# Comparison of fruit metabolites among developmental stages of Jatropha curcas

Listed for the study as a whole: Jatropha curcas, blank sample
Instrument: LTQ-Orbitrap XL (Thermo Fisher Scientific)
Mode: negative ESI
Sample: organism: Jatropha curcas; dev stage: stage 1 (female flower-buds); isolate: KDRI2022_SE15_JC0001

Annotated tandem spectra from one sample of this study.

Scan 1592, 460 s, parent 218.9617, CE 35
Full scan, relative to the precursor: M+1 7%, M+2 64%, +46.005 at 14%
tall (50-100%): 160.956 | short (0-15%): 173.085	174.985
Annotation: Likely formula C8H6Cl2O3 ([M-H]-, ion C8H5Cl2O3-). Estimated probability 0.94.
Possible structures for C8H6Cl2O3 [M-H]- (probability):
2,4-Dichlorophenoxyacetic acid, O=C(O)COc1ccc(Cl)cc1Cl: 32%
3,4-dichlorophenoxyacetic acid, O=C(O)COc1ccc(Cl)c(Cl)c1: 17%
2,6-Dichlorophenoxyacetic acid, O=C(O)COc1c(Cl)cccc1Cl: 4%
something else: 47%

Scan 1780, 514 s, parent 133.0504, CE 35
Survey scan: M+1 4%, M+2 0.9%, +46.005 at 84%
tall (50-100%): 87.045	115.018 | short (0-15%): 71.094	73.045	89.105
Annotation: The ion is C5H9O4-. Estimated probability 0.94.

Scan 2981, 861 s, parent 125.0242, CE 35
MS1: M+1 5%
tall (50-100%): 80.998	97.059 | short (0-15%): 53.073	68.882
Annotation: The ion is C6H5O3-. Estimated probability 1.00.

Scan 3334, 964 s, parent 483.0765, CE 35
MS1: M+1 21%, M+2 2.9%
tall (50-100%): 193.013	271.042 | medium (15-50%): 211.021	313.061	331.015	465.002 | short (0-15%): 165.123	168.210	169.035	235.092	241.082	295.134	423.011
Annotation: [M-H]- of C20H20O14: O=C(OCC1OC(OC(=O)c2cc(O)c(O)c(O)c2)C(O)C(O)C1O)c1cc(O)c(O)c(O)c1, or an isomer much like it. Estimated probability 0.99.
Possible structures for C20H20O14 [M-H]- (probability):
O=C(OCC1OC(OC(=O)c2cc(O)c(O)c(O)c2)C(O)C(O)C1O)c1cc(O)c(O)c(O)c1: 44%
O=C(c1cc(O)c(O)c(O)c1)C1(O)C(O)OC(CO)C(O)C1(O)C(=O)c1cc(O)c(O)c(O)c1: 4%
something else: 52%

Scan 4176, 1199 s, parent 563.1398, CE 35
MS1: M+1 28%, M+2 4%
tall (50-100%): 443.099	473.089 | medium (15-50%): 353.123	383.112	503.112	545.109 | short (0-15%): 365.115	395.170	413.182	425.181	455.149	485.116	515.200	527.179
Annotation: The ion is C26H27O14-. Estimated probability 0.96.

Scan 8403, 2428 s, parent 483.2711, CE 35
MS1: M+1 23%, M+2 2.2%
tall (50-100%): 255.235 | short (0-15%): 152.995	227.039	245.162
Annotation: Likely formula C22H45O9P ([M-H]-, ion C22H44O9P-). Estimated probability 0.99.

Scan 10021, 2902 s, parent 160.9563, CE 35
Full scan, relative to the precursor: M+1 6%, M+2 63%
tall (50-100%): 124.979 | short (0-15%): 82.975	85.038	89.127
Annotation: The ion is C6H3Cl2O-. Possibly formed in the source. Estimated probability 0.94.
